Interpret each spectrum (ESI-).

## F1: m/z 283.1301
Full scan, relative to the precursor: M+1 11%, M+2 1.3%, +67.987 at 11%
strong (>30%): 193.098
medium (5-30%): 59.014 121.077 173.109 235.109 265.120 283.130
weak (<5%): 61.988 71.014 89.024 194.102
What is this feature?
Likely formula C13H20N2O5 ([M-H]-, ion C13H19N2O5-). Elutes at 281 s. Collision energy 30.
Peak assignments: 59.014 = C2H3O2-; 121.077 = C7H9N2-; 173.109 = C11H13N2-; 193.098 = C10H13N2O2- (C3H6O3 lost); 235.109 = C12H15N2O3- (CH4O2 lost); 265.120 = C13H17N2O4- (H2O lost); 283.130 = C13H19N2O5- (precursor)

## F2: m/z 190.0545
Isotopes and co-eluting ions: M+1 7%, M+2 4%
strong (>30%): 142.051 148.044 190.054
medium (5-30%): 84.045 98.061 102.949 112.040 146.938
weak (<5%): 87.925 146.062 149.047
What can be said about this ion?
N-acetyl-dl-methionine, C7H13NO3S, [M-H]-, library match (level 2). SMILES CSCCC(NC(C)=O)C(=O)O. Elutes at 287 s. Collision energy 30.
Peak assignments: 84.045 = C4H6NO-; 98.061 = C5H8NO- (C2H4O2S lost); 112.040 = C5H6NO2- (C2H6OS lost); 142.051 = C6H8NO3- (CH4S lost); 148.044 = C5H10NO2S- (C2H2O lost); 190.054 = C7H12NO3S- (precursor)

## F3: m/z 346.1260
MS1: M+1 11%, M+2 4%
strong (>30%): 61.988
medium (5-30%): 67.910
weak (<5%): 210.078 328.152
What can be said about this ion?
Composition C13H20N3O8-; not identified further. Another ion of the same compound would help confirm this. Elutes at 289 s. Collision energy 30.

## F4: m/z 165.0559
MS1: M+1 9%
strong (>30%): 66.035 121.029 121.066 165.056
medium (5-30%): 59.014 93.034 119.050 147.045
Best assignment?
Composition C9H9O3-; not identified further. Elutes at 298 s. Collision energy 30.
Peak assignments: 59.014 = C2H3O2-; 93.034 = C6H5O- (C3H4O2 lost); 119.050 = C8H7O- (CH2O2 lost); 121.029 = C7H5O2- (C2H4O lost); 121.066 = C8H9O- (CO2 lost); 147.045 = C9H7O2- (H2O lost); 165.056 = C9H9O3- (precursor)

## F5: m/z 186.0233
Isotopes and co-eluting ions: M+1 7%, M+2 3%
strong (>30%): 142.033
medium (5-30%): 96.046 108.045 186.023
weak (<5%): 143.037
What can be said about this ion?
Likely formula C7H9NO3S ([M-H]-, ion C7H8NO3S-). Elutes at 283 s. Collision energy 30.
Structure candidates for C7H9NO3S [M-H]-, most likely first: O=C(O)C1CSC2CCC(=O)N21 22%; O=C1CCC2(C(=O)O)SCCN12 6%; 2-(2-oxopropylidene)-1,3-thiazolidine-4-carboxylic acid, CC(=O)C=C1NC(C(=O)O)CS1 3%; something else 69%
Peak assignments: 96.046 = C5H6NO- (C2H2O2S lost); 108.045 = C6H6NO- (CH2O2S lost); 142.033 = C6H8NOS- (CO2 lost); 186.023 = C7H8NO3S- (precursor)

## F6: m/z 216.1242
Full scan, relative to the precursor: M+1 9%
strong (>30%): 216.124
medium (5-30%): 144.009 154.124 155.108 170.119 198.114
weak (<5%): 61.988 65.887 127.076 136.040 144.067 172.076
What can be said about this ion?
Composition C10H18NO4-; not identified further. Elutes at 278 s. Collision energy 30.
Peak assignments: 127.076 = C7H11O2- (C3H7NO2 lost); 136.040 = C7H6NO2- (C3H12O2 lost); 144.067 = C6H10NO3- (C4H8O lost); 154.124 = C9H16NO- (CH2O3 lost); 155.108 = C9H15O2- (CH3NO2 lost); 170.119 = C9H16NO2- (CH2O2 lost); 198.114 = C10H16NO3- (H2O lost); 216.124 = C10H18NO4- (precursor)

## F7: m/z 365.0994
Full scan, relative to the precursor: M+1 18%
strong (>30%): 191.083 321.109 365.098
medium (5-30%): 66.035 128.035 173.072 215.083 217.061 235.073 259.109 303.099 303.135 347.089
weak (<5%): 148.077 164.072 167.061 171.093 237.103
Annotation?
Likely formula C16H18N2O8 ([M-H]-, ion C16H17N2O8-). Elutes at 288 s. Collision energy 30.
Peak assignments: 66.035 = C4H4N-; 128.035 = C5H6NO3-; 171.093 = C11H11N2-; 173.072 = C10H9N2O-; 191.083 = C10H11N2O2-; 215.083 = C12H11N2O2-; 217.061 = C11H9N2O3-; 235.073 = C11H11N2O4-; 259.109 = C14H15N2O3-; 303.099 = C15H15N2O5- (CH2O3 lost); 321.109 = C15H17N2O6- (CO2 lost); 347.089 = C16H15N2O7- (H2O lost); 365.098 = C16H17N2O8- (precursor)

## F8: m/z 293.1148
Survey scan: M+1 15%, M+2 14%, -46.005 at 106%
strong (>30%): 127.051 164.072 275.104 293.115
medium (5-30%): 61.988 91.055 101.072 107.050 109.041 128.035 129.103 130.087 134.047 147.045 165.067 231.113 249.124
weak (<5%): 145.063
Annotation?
Composition C14H17N2O5-; not identified further. Class: Carboxylic acids and derivatives. Elutes at 286 s. Collision energy 30.
Peak assignments: 91.055 = C7H7-; 101.072 = C4H9N2O-; 107.050 = C7H7O-; 109.041 = C5H5N2O-; 127.051 = C5H7N2O2-; 128.035 = C5H6NO3-; 129.103 = C6H13N2O-; 130.087 = C6H12NO2-; 147.045 = C9H7O2-; 164.072 = C9H10NO2-; 165.067 = C8H9N2O2-; 231.113 = C13H15N2O2- (CH2O3 lost); 249.124 = C13H17N2O3- (CO2 lost); 275.104 = C14H15N2O4- (H2O lost); 293.115 = C14H17N2O5- (precursor)

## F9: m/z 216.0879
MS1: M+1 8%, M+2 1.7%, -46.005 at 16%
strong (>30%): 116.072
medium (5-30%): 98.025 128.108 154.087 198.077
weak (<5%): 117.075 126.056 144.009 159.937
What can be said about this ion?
Composition C9H14NO5-; not identified further. Elutes at 295 s. Collision energy 30.
Peak assignments: 98.025 = C4H4NO2-; 116.072 = C5H10NO2-; 128.108 = C7H14NO- (C2O4 lost); 154.087 = C8H12NO2- (CH2O3 lost); 198.077 = C9H12NO4- (H2O lost)

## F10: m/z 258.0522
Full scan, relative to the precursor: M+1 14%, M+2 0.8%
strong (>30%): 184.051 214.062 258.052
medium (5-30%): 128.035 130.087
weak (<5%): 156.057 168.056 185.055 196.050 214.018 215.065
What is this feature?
Composition C12H8N3O4-; not identified further. Elutes at 280 s. Collision energy 30.
Peak assignments: 156.057 = C9H6N3-; 184.051 = C10H6N3O- (C2H2O3 lost); 214.062 = C11H8N3O2- (CO2 lost); 258.052 = C12H8N3O4- (precursor)

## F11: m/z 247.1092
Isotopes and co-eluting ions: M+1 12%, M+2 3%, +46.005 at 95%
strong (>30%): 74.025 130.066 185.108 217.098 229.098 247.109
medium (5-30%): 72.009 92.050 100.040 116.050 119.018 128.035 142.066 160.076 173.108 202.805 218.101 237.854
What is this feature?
Likely formula C13H16N2O3 ([M-H]-, ion C13H15N2O3-). Elutes at 286 s. Collision energy 30.
Structure candidates for C13H16N2O3 [M-H]-, most likely first: 2-amino-3-[2-(2-hydroxyethyl)-1H-indol-3-yl]propanoic acid, NC(Cc1c(CCO)[nH]c2ccccc12)C(=O)O 34%; NC(CC12OCCC1Nc1ccccc12)C(=O)O 9%; NC(CC12CCOC1Nc1ccccc12)C(=O)O 6%; NC(CC12COCC1Nc1ccccc12)C(=O)O 4%; something else 47%
Peak assignments: 72.009 = C2H2NO2-; 74.025 = C2H4NO2-; 92.050 = C6H6N-; 100.040 = C4H6NO2-; 116.050 = C8H6N-; 128.035 = C5H6NO3-; 130.066 = C9H8N-; 142.066 = C10H8N-; 160.076 = C10H10NO- (C3H5NO2 lost); 173.108 = C11H13N2- (C2H2O3 lost); 185.108 = C12H13N2- (CH2O3 lost); 217.098 = C12H13N2O2- (CH2O lost); 229.098 = C13H13N2O2- (H2O lost); 247.109 = C13H15N2O3- (precursor)

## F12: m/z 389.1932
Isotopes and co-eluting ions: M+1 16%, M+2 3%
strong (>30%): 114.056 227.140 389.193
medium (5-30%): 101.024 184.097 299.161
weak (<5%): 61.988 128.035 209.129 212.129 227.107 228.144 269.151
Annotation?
Likely formula C17H30N2O8 ([M-H]-, ion C17H29N2O8-). Elutes at 281 s. Collision energy 30.
Structure candidates for C17H30N2O8 [M-H]-, most likely first: CC(C)CC(NCC(=O)C(O)C(O)C(O)CO)C(=O)N1CCCC1C(=O)O (in silico) 14%; something else 86%
Peak assignments: 101.024 = C4H5O3-; 114.056 = C5H8NO2-; 184.097 = C9H14NO3-; 227.140 = C11H19N2O3-; 299.161 = C14H23N2O5- (C3H6O3 lost); 389.193 = C17H29N2O8- (precursor)

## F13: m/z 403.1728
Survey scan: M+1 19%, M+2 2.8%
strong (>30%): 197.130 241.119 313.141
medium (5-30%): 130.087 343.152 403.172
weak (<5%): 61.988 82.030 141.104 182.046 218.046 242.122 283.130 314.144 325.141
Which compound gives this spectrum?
Likely formula C17H28N2O9 ([M-H]-, ion C17H27N2O9-). Class: Carboxylic acids and derivatives. Elutes at 304 s. Collision energy 30.
Structure candidates for C17H28N2O9 [M-H]-, most likely first: CC(C)CC(NC(=O)C1CCC(=O)N1CC1(O)OC(CO)C(O)C1O)C(=O)O (in silico) 5%; CCC(C)C(NC(=O)C1CCC(=O)N1CC1(O)OC(CO)C(O)C1O)C(=O)O (in silico) 5%; something else 90%
Peak assignments: 130.087 = C6H12NO2-; 197.130 = C10H17N2O2-; 218.046 = C11H8NO4-; 241.119 = C11H17N2O4-; 313.141 = C14H21N2O6- (C3H6O3 lost); 403.172 = C17H27N2O9- (precursor)

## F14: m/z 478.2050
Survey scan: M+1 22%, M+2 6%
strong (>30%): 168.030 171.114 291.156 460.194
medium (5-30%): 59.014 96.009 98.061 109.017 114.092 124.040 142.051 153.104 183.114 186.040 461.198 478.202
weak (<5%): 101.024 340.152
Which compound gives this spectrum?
Likely formula C19H33N3O11 ([M-H]-, ion C19H32N3O11-). Elutes at 294 s. Collision energy 30.
Peak assignments: 59.014 = C2H3O2-; 96.009 = C4H2NO2-; 98.061 = C5H8NO-; 101.024 = C4H5O3-; 109.017 = C5H3NO2-•; 114.092 = C6H12NO-; 124.040 = C6H6NO2-; 142.051 = C6H8NO3-; 153.104 = C8H13N2O-; 168.030 = C7H6NO4-; 171.114 = C8H15N2O2-; 183.114 = C9H15N2O2-; 186.040 = C7H8NO5-; 291.156 = C12H23N2O6-; 340.152 = C15H22N3O6-; 460.194 = C19H30N3O10- (H2O lost); 478.202 = C19H32N3O11- (precursor)

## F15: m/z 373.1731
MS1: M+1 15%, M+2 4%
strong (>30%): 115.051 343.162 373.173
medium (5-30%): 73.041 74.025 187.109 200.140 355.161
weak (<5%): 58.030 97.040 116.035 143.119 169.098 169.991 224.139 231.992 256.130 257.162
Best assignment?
Likely formula C15H26N4O7 ([M-H]-, ion C15H25N4O7-). Elutes at 277 s. Collision energy 30.
Peak assignments: 58.030 = C2H4NO-; 73.041 = C2H5N2O-; 74.025 = C2H4NO2-; 97.040 = C4H5N2O-; 115.051 = C4H7N2O2-; 116.035 = C4H6NO3-; 143.119 = C7H15N2O-; 169.098 = C8H13N2O2-; 187.109 = C8H15N2O3-; 200.140 = C9H18N3O2-; 224.139 = C11H18N3O2-; 256.130 = C11H18N3O4-; 257.162 = C11H21N4O3-; 343.162 = C14H23N4O6- (CH2O lost); 355.161 = C15H23N4O6- (H2O lost); 373.173 = C15H25N4O7- (precursor)

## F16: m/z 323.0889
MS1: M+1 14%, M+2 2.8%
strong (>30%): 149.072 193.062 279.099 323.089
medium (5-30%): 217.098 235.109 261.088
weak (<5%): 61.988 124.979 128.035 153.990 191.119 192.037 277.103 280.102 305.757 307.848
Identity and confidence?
Tentative composition C14H15N2O7-. Another ion of the same compound would help confirm this. Elutes at 299 s. Collision energy 30.
Peak assignments: 128.035 = C5H6NO3-; 149.072 = C8H9N2O-; 191.119 = C11H15N2O-; 193.062 = C9H9N2O3-; 217.098 = C12H13N2O2-; 235.109 = C12H15N2O3- (C2O4 lost); 261.088 = C13H13N2O4- (CH2O3 lost); 279.099 = C13H15N2O5- (CO2 lost); 323.089 = C14H15N2O7- (precursor)

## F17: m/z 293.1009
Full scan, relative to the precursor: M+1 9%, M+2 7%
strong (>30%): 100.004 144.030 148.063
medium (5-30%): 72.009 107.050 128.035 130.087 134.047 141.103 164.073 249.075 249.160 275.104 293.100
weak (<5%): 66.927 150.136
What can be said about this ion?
Composition C11H13N6O4-; not identified further. Elutes at 301 s. Collision energy 30.
Peak assignments: 72.009 = C2H2NO2-; 100.004 = C3H2NO3-; 107.050 = C7H7O-; 128.035 = C5H6NO3-; 134.047 = C5H4N5-; 144.030 = C5H6NO4-; 148.063 = C6H6N5-; 249.075 = C9H9N6O3- (C2H4O lost); 293.100 = C11H13N6O4- (precursor)

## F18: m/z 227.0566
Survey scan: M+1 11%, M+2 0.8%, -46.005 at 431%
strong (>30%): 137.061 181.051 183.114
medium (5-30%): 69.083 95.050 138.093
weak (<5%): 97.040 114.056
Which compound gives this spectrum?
Composition C10H11O6-; not identified further. Elutes at 294 s. Collision energy 30.
Peak assignments: 95.050 = C6H7O-; 137.061 = C8H9O2- (C2H2O4 lost); 181.051 = C9H9O4- (CH2O2 lost)

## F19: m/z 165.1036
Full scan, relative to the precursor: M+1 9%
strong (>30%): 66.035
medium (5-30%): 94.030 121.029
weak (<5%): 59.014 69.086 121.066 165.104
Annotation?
Likely formula C9H14N2O ([M-H]-, ion C9H13N2O-). Elutes at 294 s. Collision energy 30.
Peak assignments: 66.035 = C4H4N- (C5H9NO lost); 94.030 = C5H4NO- (C4H9N lost); 165.104 = C9H13N2O- (precursor)

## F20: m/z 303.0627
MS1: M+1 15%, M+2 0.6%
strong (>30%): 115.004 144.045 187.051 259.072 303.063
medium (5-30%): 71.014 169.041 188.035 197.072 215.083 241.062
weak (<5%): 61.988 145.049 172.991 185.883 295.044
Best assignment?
Likely formula C14H12N2O6 ([M-H]-, ion C14H11N2O6-). Elutes at 298 s. Collision energy 30.
Structure candidates for C14H12N2O6 [M-H]-, most likely first: O=C(O)CC(NC(=O)c1nc2ccccc2cc1O)C(=O)O (in silico) 13%; 2-(2-oxo-1,2-dihydroquinoline-4-carboxamido)succinic acid, O=C(O)CC(NC(=O)c1cc(O)nc2ccccc12)C(=O)O 9%; something else 78%
Peak assignments: 71.014 = C3H3O2-; 115.004 = C4H3O4-; 144.045 = C9H6NO-; 187.051 = C10H7N2O2-; 188.035 = C10H6NO3-; 197.072 = C12H9N2O-; 215.083 = C12H11N2O2- (C2O4 lost); 241.062 = C13H9N2O3- (CH2O3 lost); 259.072 = C13H11N2O4- (CO2 lost); 303.063 = C14H11N2O6- (precursor)

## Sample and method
Mass spectrometer: Thermo Scientific Q Exactive Plus
Accession: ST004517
